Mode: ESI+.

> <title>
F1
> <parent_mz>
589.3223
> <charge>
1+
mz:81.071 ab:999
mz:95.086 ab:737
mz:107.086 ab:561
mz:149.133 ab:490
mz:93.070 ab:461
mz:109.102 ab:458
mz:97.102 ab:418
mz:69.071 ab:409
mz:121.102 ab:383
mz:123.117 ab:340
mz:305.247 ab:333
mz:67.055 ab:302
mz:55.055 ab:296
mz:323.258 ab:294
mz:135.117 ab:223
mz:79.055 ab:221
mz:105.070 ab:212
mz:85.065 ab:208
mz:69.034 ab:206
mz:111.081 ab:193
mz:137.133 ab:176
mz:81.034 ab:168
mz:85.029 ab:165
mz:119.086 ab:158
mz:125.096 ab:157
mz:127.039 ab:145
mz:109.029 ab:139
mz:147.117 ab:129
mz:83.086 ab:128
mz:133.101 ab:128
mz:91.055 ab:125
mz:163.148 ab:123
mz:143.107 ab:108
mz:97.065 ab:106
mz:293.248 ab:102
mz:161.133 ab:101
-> Likely formula C29H48O12 ([M+H]+, ion C29H49O12+). Class: Prenol lipids. Estimated probability 0.94. Collision energy 27.5.
Annotated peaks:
55.055: C4H7+
67.055: C5H7+
69.034: C4H5O+
69.071: C5H9+
79.055: C6H7+
81.034: C5H5O+
81.071: C6H9+
83.086: C6H11+
85.029: C4H5O2+
85.065: C5H9O+
91.055: C7H7+
93.070: C7H9+
95.086: C7H11+
97.065: C6H9O+
97.102: C7H13+
105.070: C8H9+
107.086: C8H11+
109.029: C6H5O2+
109.102: C8H13+
111.081: C7H11O+
119.086: C9H11+
121.102: C9H13+
123.117: C9H15+
125.096: C8H13O+
127.039: C6H7O3+
133.101: C10H13+
135.117: C10H15+
137.133: C10H17+
143.107: C8H15O2+
147.117: C11H15+
149.133: C11H17+
161.133: C12H17+
163.148: C12H19+
293.248: C19H33O2+
323.258: C20H35O3+

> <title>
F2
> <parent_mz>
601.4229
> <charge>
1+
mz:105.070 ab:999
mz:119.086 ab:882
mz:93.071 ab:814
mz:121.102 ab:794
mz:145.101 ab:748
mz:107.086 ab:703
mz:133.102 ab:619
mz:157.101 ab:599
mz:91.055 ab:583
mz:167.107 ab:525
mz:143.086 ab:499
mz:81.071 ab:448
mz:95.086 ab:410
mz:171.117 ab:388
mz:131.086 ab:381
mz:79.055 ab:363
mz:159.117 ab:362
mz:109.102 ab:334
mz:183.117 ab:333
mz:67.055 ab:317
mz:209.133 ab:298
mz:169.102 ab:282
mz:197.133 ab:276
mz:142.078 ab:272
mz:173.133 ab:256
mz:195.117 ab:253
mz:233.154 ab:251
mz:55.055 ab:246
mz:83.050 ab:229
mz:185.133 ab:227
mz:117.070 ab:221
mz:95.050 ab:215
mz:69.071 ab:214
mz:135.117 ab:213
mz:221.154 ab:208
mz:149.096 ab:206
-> The ion is C40H57O4+. Class: Prenol lipids. Estimated probability 0.99. Collision energy 27.5.
Annotated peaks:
55.055: C4H7+
67.055: C5H7+
69.071: C5H9+
79.055: C6H7+
81.071: C6H9+
83.050: C5H7O+
91.055: C7H7+
93.071: C7H9+
95.050: C6H7O+
95.086: C7H11+
105.070: C8H9+
107.086: C8H11+
109.102: C8H13+
117.070: C9H9+
119.086: C9H11+
121.102: C9H13+
131.086: C10H11+
133.102: C10H13+
135.117: C10H15+
142.078: C11H10+•
143.086: C11H11+
145.101: C11H13+
149.096: C10H13O+
157.101: C12H13+
159.117: C12H15+
167.107: C10H15O2+
169.102: C13H13+
171.117: C13H15+
173.133: C13H17+
183.117: C14H15+
185.133: C14H17+
195.117: C15H15+
197.133: C15H17+
209.133: C16H17+
221.154: C14H21O2+
233.154: C15H21O2+

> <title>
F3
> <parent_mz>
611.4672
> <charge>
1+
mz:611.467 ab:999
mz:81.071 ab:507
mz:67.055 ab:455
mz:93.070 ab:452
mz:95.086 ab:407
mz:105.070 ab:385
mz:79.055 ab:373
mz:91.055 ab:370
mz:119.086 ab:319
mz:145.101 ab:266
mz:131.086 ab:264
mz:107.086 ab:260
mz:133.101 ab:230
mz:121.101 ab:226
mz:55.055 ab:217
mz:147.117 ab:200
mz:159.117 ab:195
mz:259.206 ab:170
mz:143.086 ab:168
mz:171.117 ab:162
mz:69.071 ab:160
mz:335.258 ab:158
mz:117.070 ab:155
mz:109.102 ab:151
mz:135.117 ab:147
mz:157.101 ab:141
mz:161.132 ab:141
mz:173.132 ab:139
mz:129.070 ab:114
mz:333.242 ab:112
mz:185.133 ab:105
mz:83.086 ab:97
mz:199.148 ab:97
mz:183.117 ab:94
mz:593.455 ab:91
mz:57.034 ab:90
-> The ion is C39H63O5+. Estimated probability 0.99. Collision energy 27.5.
Annotated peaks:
55.055: C4H7+
57.034: C3H5O+
67.055: C5H7+
69.071: C5H9+
79.055: C6H7+
81.071: C6H9+
83.086: C6H11+
91.055: C7H7+
93.070: C7H9+
95.086: C7H11+
105.070: C8H9+
107.086: C8H11+
109.102: C8H13+
117.070: C9H9+
119.086: C9H11+
121.101: C9H13+
129.070: C10H9+
131.086: C10H11+
133.101: C10H13+
135.117: C10H15+
143.086: C11H11+
145.101: C11H13+
147.117: C11H15+
157.101: C12H13+
159.117: C12H15+
161.132: C12H17+
171.117: C13H15+
173.132: C13H17+
183.117: C14H15+
185.133: C14H17+
199.148: C15H19+
259.206: C18H27O+
333.242: C21H33O3+
335.258: C21H35O3+
611.467: precursor

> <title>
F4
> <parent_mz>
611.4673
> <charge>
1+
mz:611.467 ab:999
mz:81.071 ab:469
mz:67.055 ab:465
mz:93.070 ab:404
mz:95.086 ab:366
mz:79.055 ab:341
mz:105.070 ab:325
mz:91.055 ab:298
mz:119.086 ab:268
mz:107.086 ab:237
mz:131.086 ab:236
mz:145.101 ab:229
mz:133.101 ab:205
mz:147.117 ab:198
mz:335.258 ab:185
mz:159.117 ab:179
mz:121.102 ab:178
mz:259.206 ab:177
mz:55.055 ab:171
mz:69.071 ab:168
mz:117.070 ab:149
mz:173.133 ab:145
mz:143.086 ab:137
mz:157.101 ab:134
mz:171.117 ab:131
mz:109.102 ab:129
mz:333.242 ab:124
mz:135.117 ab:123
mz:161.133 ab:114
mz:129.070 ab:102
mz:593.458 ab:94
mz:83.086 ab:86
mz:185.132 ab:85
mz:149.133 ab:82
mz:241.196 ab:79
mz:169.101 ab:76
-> The ion is C39H63O5+. Estimated probability 0.99. Collision energy 27.5.
Annotated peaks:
55.055: C4H7+
67.055: C5H7+
69.071: C5H9+
79.055: C6H7+
81.071: C6H9+
83.086: C6H11+
91.055: C7H7+
93.070: C7H9+
95.086: C7H11+
105.070: C8H9+
107.086: C8H11+
109.102: C8H13+
117.070: C9H9+
119.086: C9H11+
121.102: C9H13+
129.070: C10H9+
131.086: C10H11+
133.101: C10H13+
135.117: C10H15+
143.086: C11H11+
145.101: C11H13+
147.117: C11H15+
149.133: C11H17+
157.101: C12H13+
159.117: C12H15+
161.133: C12H17+
169.101: C13H13+
171.117: C13H15+
173.133: C13H17+
185.132: C14H17+
241.196: C18H25+
259.206: C18H27O+
333.242: C21H33O3+
335.258: C21H35O3+
593.458: C39H61O4+ (H2O lost)
611.467: precursor

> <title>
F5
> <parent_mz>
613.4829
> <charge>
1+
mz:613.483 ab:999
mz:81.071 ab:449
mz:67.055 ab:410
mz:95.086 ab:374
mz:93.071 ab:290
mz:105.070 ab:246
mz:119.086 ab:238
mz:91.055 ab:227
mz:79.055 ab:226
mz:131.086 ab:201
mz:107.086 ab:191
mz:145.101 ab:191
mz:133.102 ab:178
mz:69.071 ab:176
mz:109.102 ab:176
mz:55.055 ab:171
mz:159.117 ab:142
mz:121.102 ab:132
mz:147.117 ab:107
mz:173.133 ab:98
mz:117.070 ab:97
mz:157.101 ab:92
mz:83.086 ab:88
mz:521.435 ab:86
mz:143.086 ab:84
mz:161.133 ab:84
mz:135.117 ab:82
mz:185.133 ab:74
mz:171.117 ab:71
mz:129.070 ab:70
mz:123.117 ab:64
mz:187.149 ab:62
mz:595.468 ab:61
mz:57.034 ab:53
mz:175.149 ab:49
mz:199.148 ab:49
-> Likely formula C39H64O5 ([M+H]+, ion C39H65O5+). Class: Glycerolipids. Estimated probability 0.97. Collision energy 27.5.
Annotated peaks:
55.055: C4H7+
57.034: C3H5O+
67.055: C5H7+
69.071: C5H9+
79.055: C6H7+
81.071: C6H9+
83.086: C6H11+
91.055: C7H7+
93.071: C7H9+
95.086: C7H11+
105.070: C8H9+
107.086: C8H11+
109.102: C8H13+
117.070: C9H9+
119.086: C9H11+
121.102: C9H13+
123.117: C9H15+
129.070: C10H9+
131.086: C10H11+
133.102: C10H13+
135.117: C10H15+
143.086: C11H11+
145.101: C11H13+
147.117: C11H15+
157.101: C12H13+
159.117: C12H15+
161.133: C12H17+
171.117: C13H15+
173.133: C13H17+
175.149: C13H19+
185.133: C14H17+
187.149: C14H19+
199.148: C15H19+
521.435: C36H57O2+ (C3H8O3 lost)
613.483: precursor

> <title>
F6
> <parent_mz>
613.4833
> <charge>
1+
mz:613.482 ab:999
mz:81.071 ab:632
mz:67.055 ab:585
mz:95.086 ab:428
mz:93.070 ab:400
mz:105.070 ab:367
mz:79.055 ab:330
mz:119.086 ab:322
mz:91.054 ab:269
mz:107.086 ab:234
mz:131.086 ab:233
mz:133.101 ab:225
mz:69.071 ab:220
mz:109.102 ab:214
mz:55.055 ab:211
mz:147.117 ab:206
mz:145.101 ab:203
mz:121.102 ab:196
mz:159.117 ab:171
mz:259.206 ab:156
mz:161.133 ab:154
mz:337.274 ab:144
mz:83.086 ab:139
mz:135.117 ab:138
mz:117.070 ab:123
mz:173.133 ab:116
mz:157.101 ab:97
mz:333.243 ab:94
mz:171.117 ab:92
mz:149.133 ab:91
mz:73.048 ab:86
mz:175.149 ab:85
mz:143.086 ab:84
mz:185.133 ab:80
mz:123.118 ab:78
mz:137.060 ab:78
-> Likely formula C39H64O5 ([M+H]+, ion C39H65O5+). Class: Glycerolipids. Estimated probability 0.97. Collision energy 27.5.
Annotated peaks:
55.055: C4H7+
67.055: C5H7+
69.071: C5H9+
79.055: C6H7+
81.071: C6H9+
83.086: C6H11+
91.054: C7H7+
93.070: C7H9+
95.086: C7H11+
105.070: C8H9+
107.086: C8H11+
109.102: C8H13+
117.070: C9H9+
119.086: C9H11+
121.102: C9H13+
123.118: C9H15+
131.086: C10H11+
133.101: C10H13+
135.117: C10H15+
137.060: C8H9O2+
143.086: C11H11+
145.101: C11H13+
147.117: C11H15+
149.133: C11H17+
157.101: C12H13+
159.117: C12H15+
161.133: C12H17+
171.117: C13H15+
173.133: C13H17+
175.149: C13H19+
185.133: C14H17+
259.206: C18H27O+
333.243: C21H33O3+
337.274: C21H37O3+
613.482: precursor

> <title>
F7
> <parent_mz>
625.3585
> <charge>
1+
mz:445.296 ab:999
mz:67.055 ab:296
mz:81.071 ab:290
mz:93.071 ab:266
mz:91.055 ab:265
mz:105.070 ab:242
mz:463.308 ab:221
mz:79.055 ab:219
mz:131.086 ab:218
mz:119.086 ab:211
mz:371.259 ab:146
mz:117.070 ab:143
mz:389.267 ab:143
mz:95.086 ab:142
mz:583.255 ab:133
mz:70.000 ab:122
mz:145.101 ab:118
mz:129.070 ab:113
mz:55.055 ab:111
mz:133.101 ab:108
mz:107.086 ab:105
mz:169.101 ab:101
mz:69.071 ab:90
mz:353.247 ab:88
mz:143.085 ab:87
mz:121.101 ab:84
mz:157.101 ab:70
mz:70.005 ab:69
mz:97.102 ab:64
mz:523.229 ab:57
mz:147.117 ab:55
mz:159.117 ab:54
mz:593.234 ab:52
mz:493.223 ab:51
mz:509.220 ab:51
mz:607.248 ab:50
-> The ion is C33H53O11+. Estimated probability 0.99. Collision energy 27.5.
Annotated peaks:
55.055: C4H7+
67.055: C5H7+
69.071: C5H9+
79.055: C6H7+
81.071: C6H9+
91.055: C7H7+
93.071: C7H9+
95.086: C7H11+
97.102: C7H13+
105.070: C8H9+
107.086: C8H11+
117.070: C9H9+
119.086: C9H11+
121.101: C9H13+
129.070: C10H9+
131.086: C10H11+
133.101: C10H13+
143.085: C11H11+
145.101: C11H13+
147.117: C11H15+
157.101: C12H13+
159.117: C12H15+
169.101: C13H13+
353.247: C24H33O2+
371.259: C24H35O3+
445.296: C27H41O5+

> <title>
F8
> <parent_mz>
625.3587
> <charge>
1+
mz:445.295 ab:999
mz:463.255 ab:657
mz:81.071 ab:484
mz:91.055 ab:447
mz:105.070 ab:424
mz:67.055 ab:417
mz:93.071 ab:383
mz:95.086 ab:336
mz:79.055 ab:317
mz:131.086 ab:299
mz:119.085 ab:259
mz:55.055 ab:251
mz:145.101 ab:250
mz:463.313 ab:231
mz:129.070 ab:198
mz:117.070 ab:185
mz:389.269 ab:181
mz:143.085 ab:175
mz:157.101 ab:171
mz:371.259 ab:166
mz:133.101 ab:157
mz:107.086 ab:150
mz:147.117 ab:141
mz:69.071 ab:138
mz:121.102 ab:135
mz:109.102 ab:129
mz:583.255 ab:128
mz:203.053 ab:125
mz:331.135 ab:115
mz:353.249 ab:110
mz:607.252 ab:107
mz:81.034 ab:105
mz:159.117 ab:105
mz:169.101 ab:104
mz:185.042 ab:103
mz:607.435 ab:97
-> The ion is C33H53O11+. Estimated probability 0.99. Collision energy 27.5.
Annotated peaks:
55.055: C4H7+
67.055: C5H7+
69.071: C5H9+
79.055: C6H7+
81.034: C5H5O+
81.071: C6H9+
91.055: C7H7+
93.071: C7H9+
95.086: C7H11+
105.070: C8H9+
107.086: C8H11+
109.102: C8H13+
117.070: C9H9+
119.085: C9H11+
121.102: C9H13+
129.070: C10H9+
131.086: C10H11+
133.101: C10H13+
143.085: C11H11+
145.101: C11H13+
147.117: C11H15+
157.101: C12H13+
159.117: C12H15+
169.101: C13H13+
353.249: C24H33O2+
371.259: C24H35O3+
389.269: C24H37O4+
445.295: C27H41O5+
463.255: C22H39O10+

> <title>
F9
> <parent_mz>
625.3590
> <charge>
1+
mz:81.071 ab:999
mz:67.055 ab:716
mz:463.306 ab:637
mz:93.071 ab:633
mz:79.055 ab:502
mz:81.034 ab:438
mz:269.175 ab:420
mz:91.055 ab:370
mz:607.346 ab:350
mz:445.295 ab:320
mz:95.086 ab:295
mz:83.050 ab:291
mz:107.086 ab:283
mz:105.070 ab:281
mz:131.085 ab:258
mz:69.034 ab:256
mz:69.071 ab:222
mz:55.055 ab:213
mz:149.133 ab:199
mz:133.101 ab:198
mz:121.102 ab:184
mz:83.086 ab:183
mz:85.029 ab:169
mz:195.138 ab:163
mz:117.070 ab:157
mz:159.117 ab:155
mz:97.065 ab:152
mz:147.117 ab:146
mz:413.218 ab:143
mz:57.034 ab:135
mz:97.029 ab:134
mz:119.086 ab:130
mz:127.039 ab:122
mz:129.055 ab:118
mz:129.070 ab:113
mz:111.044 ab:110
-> The ion is C33H53O11+. Estimated probability 0.99. Collision energy 27.5.
Annotated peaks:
55.055: C4H7+
57.034: C3H5O+
67.055: C5H7+
69.034: C4H5O+
69.071: C5H9+
79.055: C6H7+
81.034: C5H5O+
81.071: C6H9+
83.050: C5H7O+
83.086: C6H11+
85.029: C4H5O2+
91.055: C7H7+
93.071: C7H9+
95.086: C7H11+
97.029: C5H5O2+
97.065: C6H9O+
105.070: C8H9+
107.086: C8H11+
111.044: C6H7O2+
117.070: C9H9+
119.086: C9H11+
121.102: C9H13+
127.039: C6H7O3+
129.055: C6H9O3+
129.070: C10H9+
131.085: C10H11+
133.101: C10H13+
147.117: C11H15+
149.133: C11H17+
159.117: C12H15+
195.138: C12H19O2+
269.175: C15H25O4+
413.218: C21H33O8+
445.295: C27H41O5+
463.306: C27H43O6+

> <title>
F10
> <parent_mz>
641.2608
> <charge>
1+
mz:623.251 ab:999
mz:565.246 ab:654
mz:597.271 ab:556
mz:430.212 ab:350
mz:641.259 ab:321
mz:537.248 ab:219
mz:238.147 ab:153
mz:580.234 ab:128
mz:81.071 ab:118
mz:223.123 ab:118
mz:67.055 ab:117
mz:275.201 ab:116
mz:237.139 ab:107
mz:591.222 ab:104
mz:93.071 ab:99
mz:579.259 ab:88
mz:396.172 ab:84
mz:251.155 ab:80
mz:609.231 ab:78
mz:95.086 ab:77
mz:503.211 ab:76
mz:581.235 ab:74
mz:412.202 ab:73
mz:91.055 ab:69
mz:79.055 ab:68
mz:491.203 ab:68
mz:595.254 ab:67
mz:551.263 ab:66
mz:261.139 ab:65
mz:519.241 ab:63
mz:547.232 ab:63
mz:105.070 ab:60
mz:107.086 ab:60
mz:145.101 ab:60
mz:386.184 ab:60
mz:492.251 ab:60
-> Likely formula C35H36N4O8 ([M+H]+, ion C35H37N4O8+). Class: Tetrapyrroles and derivatives. Estimated probability 0.95. Collision energy 27.5.
Annotated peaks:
67.055: C5H7+
79.055: C6H7+
81.071: C6H9+
91.055: C7H7+
93.071: C7H9+
95.086: C7H11+
105.070: C8H9+
107.086: C8H11+
145.101: C11H13+
223.123: C15H15N2+
237.139: C16H17N2+
238.147: C16H18N2+•
251.155: C17H19N2+
261.139: C18H17N2+
275.201: C18H27O2+
396.172: C25H22N3O2+
412.202: C26H26N3O2+
430.212: C26H28N3O3+
519.241: C32H31N4O3+
565.246: C33H33N4O5+ (C2H4O3 lost)
597.271: C34H37N4O6+ (CO2 lost)
623.251: C35H35N4O7+ (H2O lost)
641.259: precursor

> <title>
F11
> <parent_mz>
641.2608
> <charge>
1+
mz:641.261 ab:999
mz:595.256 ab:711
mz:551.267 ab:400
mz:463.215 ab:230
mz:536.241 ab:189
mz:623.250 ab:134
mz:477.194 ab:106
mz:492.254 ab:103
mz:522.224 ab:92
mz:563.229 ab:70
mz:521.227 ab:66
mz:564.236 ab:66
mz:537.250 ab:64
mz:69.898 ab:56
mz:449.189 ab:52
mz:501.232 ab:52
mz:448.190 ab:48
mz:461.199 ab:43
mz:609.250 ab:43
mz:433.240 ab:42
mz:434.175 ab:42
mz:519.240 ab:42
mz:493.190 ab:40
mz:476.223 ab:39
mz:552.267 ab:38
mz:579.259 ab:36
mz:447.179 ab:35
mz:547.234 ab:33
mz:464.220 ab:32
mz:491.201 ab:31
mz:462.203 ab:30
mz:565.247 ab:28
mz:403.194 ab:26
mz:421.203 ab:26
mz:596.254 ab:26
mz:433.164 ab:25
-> Likely formula C35H36N4O8 ([M+H]+, ion C35H37N4O8+). Class: Tetrapyrroles and derivatives. Estimated probability 0.96. Collision energy 27.5.
Annotated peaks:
433.240: C29H29N4+
462.203: C26H28N3O5+
463.215: C29H27N4O2+
476.223: C32H30NO3+
477.194: C29H25N4O3+
492.254: C33H34NO3+
522.224: C28H32N3O7+
551.267: C33H35N4O4+ (C2H2O4 lost)
563.229: C33H31N4O5+ (C2H6O3 lost)
564.236: C30H34N3O8+ (C5H3N lost)
595.256: C34H35N4O6+ (CH2O2 lost)
623.250: C35H35N4O7+ (H2O lost)
641.261: precursor

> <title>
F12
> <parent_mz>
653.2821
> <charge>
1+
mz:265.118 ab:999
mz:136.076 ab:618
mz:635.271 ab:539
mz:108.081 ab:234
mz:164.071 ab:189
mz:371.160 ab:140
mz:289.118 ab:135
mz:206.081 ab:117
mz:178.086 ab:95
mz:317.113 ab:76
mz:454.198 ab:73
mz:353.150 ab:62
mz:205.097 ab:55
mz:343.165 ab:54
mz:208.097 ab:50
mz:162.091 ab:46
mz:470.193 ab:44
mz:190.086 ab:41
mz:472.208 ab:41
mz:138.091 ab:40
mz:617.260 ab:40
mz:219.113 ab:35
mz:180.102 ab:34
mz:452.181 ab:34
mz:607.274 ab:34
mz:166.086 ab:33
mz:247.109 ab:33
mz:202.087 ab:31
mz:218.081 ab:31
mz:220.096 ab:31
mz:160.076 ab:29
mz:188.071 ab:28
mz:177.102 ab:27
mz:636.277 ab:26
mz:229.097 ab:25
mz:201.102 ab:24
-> Likely formula C33H40N4O10 ([M+H]+, ion C33H41N4O10+). Estimated probability 0.96. Collision energy 27.5.
Annotated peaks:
108.081: C7H10N+
136.076: C8H10NO+
138.091: C8H12NO+
162.091: C10H12NO+
164.071: C9H10NO2+
178.086: C10H12NO2+
190.086: C11H12NO2+
205.097: C11H13N2O2+
206.081: C11H12NO3+
208.097: C11H14NO3+
265.118: C13H17N2O4+
289.118: C15H17N2O4+
317.113: C16H17N2O5+
343.165: C19H23N2O4+
353.150: C20H21N2O4+
371.160: C20H23N2O5+
454.198: C24H28N3O6+
470.193: C24H28N3O7+
472.208: C24H30N3O7+
617.260: C33H37N4O8+ (2 H2O lost)
635.271: C33H39N4O9+ (H2O lost)

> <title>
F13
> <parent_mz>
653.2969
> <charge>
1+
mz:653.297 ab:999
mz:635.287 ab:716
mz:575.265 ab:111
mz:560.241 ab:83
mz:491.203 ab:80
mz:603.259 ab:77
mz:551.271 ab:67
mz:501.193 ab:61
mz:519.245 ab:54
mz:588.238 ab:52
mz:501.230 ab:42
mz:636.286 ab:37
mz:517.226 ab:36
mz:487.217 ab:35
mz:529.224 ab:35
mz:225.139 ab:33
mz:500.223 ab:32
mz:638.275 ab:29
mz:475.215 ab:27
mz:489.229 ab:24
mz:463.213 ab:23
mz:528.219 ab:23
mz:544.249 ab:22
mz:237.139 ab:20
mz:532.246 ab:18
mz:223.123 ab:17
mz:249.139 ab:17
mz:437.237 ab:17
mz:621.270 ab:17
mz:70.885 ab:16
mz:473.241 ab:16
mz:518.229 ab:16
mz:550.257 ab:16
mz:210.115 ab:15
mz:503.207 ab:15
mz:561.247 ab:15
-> Likely formula C37H40N4O7 ([M+H]+, ion C37H41N4O7+). Class: Tetrapyrroles and derivatives. Estimated probability 0.91. Collision energy 27.5.
Possible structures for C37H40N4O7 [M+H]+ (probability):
C=Cc1c2[nH]c(c1C)C=C1N=C(C(=C(O)C(=O)OC)C3=NC(=CC4=NC(=C2)C(C)=C4CC)C(C)=C3C(=O)OC)C(CCC(=O)OC)C1C, p=0.06
C=Cc1c(C)c2cc3nc(c4c5nc(cc6[nH]c(cc1[nH]2)c(C)c6CC)C(C)=C5C(=O)OC4(OC)C(=O)OC)C(CCC(=O)OC)C3C, p=0.04
other, p=0.90
Annotated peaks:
225.139: C15H17N2+
487.217: C36H27N2+
500.223: C34H30NO3+
501.193: C30H29O7+
501.230: C32H29N4O2+
529.224: C32H33O7+
560.241: C31H34N3O7+ (C6H7N lost)
575.265: C35H35N4O4+ (C2H6O3 lost)
635.287: C37H39N4O6+ (H2O lost)
653.297: precursor

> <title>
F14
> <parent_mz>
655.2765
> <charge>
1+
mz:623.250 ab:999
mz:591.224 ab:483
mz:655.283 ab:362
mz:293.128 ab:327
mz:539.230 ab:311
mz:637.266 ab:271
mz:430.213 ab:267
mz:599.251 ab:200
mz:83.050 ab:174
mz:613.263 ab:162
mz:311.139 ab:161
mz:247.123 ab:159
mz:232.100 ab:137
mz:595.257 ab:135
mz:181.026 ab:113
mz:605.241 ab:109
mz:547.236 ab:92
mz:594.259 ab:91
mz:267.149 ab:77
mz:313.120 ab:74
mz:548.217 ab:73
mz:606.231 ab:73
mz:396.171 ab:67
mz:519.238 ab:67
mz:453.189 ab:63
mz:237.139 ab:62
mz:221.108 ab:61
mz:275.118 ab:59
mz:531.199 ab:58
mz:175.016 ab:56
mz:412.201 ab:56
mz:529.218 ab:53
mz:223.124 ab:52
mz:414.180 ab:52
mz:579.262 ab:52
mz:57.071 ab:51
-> Likely formula C36H38N4O8 ([M+H]+, ion C36H39N4O8+). Class: Tetrapyrroles and derivatives. Estimated probability 0.94. Collision energy 27.5.
Annotated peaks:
57.071: C4H9+
83.050: C5H7O+
221.108: C15H13N2+
223.124: C15H15N2+
232.100: C16H12N2+•
237.139: C16H17N2+
247.123: C17H15N2+
267.149: C17H19N2O+
275.118: C18H15N2O+
293.128: C18H17N2O2+
311.139: C18H19N2O3+
396.171: C25H22N3O2+
430.213: C26H28N3O3+
519.238: C31H35O7+
539.230: C31H31N4O5+
548.217: C33H30N3O5+
579.262: C34H35N4O5+ (C2H4O3 lost)
591.224: C34H31N4O6+ (C2H8O2 lost)
594.259: C35H36N3O6+ (CH3NO2 lost)
595.257: C34H35N4O6+ (C2H4O2 lost)
599.251: C33H35N4O7+ (C3H4O lost)
605.241: C35H33N4O6+ (CH6O2 lost)
623.250: C35H35N4O7+ (CH4O lost)
637.266: C36H37N4O7+ (H2O lost)
655.283: precursor

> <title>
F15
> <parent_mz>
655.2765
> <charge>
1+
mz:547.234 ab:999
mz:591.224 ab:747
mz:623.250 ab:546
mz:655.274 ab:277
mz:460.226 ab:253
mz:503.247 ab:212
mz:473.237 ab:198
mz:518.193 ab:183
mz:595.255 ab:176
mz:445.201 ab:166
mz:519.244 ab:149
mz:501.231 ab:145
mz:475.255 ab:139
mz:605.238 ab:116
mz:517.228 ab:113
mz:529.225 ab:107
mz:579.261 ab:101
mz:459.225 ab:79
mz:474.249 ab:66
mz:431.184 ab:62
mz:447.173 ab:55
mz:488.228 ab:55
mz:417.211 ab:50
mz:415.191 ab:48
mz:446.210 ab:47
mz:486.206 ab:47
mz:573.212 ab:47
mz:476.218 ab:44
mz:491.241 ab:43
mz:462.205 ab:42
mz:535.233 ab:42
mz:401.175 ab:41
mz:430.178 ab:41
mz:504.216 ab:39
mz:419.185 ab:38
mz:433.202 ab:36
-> Likely formula C36H38N4O8 ([M+H]+, ion C36H39N4O8+). Class: Tetrapyrroles and derivatives. Estimated probability 0.97. Collision energy 27.5.
Annotated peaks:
401.175: C26H25O4+
415.191: C27H27O4+
445.201: C28H29O5+
459.225: C23H31N4O6+
473.237: C33H31NO2+•
476.218: C27H30N3O5+
488.228: C26H34NO8+
503.247: C34H33NO3+•
518.193: C28H28N3O7+
535.233: C31H35O8+
579.261: C34H35N4O5+ (C2H4O3 lost)
591.224: C34H31N4O6+ (C2H8O2 lost)
595.255: C34H35N4O6+ (C2H4O2 lost)
623.250: C35H35N4O7+ (CH4O lost)
655.274: precursor

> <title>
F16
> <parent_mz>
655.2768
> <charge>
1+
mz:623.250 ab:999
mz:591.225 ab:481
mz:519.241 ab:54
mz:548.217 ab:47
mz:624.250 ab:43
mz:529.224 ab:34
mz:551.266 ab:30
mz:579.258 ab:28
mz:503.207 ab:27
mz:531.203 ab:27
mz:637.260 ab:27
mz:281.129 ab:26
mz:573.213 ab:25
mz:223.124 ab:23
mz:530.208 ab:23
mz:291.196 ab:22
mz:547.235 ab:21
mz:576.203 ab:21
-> Likely formula C36H38N4O8 ([M+H]+, ion C36H39N4O8+). Class: Tetrapyrroles and derivatives. Estimated probability 0.96. Collision energy 27.5.
Annotated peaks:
519.241: C32H31N4O3+
548.217: C33H30N3O5+
591.225: C34H31N4O6+ (C2H8O2 lost)
623.250: C35H35N4O7+ (CH4O lost)

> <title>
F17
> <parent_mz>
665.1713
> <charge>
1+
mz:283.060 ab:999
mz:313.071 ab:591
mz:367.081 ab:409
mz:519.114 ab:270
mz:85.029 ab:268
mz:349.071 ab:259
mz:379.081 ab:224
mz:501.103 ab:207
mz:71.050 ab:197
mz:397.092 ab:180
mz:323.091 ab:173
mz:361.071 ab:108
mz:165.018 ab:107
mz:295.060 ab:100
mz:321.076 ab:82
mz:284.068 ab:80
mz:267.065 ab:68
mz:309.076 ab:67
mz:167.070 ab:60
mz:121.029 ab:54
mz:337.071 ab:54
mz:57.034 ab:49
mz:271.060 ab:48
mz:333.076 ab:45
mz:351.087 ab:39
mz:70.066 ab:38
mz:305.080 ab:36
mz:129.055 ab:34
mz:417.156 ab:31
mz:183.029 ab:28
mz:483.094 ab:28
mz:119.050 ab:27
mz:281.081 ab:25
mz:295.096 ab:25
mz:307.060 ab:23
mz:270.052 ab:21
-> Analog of isovitexin 2''-O-rhamnoside (CC1OC(OC2C(c3c(O)cc4oc(-c5ccc(O)cc5)cc(=O)c4c3O)OC(CO)C(O)C2O)C(O)C(O)C1O); mass difference +86.0004, +C3H2O3. So [M+H]+ of C30H32O17. The scaffold is a hypothesis. Collision energy 27.5.
Annotated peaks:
57.034: C3H5O+
71.050: C4H7O+
85.029: C4H5O2+
119.050: C8H7O+
121.029: C7H5O2+
129.055: C6H9O3+
165.018: C8H5O4+
183.029: C8H7O5+
267.065: C16H11O4+
271.060: C15H11O5+
281.081: C17H13O4+
283.060: C16H11O5+
295.060: C17H11O5+
307.060: C18H11O5+
309.076: C18H13O5+
313.071: C17H13O6+
321.076: C19H13O5+
323.091: C19H15O5+
333.076: C20H13O5+
337.071: C19H13O6+
349.071: C20H13O6+
351.087: C20H15O6+
361.071: C21H13O6+
367.081: C20H15O7+
379.081: C21H15O7+
397.092: C21H17O8+
483.094: C24H19O11+
501.103: C24H21O12+
519.114: C24H23O13+

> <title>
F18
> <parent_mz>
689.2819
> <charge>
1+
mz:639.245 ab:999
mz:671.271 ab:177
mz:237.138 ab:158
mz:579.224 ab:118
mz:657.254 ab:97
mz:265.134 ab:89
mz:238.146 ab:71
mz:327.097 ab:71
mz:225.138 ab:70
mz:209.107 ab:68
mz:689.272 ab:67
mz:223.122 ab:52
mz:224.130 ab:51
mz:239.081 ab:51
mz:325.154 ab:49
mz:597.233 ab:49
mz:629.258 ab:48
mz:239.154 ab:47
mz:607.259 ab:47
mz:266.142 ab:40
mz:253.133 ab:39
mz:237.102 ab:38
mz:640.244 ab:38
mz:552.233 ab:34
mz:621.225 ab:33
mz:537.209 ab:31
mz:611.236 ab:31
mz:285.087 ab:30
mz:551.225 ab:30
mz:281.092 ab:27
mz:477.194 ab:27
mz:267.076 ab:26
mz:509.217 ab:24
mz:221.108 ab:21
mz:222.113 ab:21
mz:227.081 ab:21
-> Likely formula C36H40N4O10 ([M+H]+, ion C36H41N4O10+). Class: Tetrapyrroles and derivatives. Estimated probability 0.93. Collision energy 27.5.
Annotated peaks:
237.138: C16H17N2+
265.134: C17H17N2O+
639.245: C35H35N4O8+ (CH6O2 lost)
671.271: C36H39N4O9+ (H2O lost)

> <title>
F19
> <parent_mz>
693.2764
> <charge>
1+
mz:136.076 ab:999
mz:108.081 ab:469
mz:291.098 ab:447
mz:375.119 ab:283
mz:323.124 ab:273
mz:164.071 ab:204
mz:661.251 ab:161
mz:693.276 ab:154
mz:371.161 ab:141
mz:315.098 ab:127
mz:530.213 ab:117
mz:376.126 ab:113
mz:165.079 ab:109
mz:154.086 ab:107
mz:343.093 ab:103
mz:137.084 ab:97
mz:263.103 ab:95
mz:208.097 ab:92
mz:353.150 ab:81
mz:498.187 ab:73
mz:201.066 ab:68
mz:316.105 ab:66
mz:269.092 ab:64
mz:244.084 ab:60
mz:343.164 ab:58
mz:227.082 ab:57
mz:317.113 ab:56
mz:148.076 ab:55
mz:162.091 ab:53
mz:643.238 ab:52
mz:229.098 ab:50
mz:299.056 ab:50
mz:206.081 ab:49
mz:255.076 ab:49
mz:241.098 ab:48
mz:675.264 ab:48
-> Likely formula C35H40N4O11 ([M+H]+, ion C35H41N4O11+). Class: Tetrapyrroles and derivatives. Estimated probability 0.96. Collision energy 27.5.
Annotated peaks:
108.081: C7H10N+
136.076: C8H10NO+
148.076: C9H10NO+
154.086: C8H12NO2+
162.091: C10H12NO+
164.071: C9H10NO2+
165.079: C9H11NO2+•
201.066: C11H9N2O2+
206.081: C11H12NO3+
208.097: C11H14NO3+
227.082: C13H11N2O2+
229.098: C13H13N2O2+
241.098: C14H13N2O2+
255.076: C14H11N2O3+
263.103: C13H15N2O4+
269.092: C15H13N2O3+
291.098: C14H15N2O5+
299.056: C16H11O6+
315.098: C16H15N2O5+
317.113: C16H17N2O5+
323.124: C15H19N2O6+
343.093: C17H15N2O6+
353.150: C20H21N2O4+
371.161: C20H23N2O5+
375.119: C18H19N2O7+
376.126: C30H16+•
498.187: C25H28N3O8+
530.213: C26H32N3O9+
661.251: C34H37N4O10+ (CH4O lost)
693.276: precursor

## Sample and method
Organism listed for the study: Ficus carica
Acquired on: Q Exactive
Study: Reference metabolome of Ficus carica, several tissues, redundant spectra removed
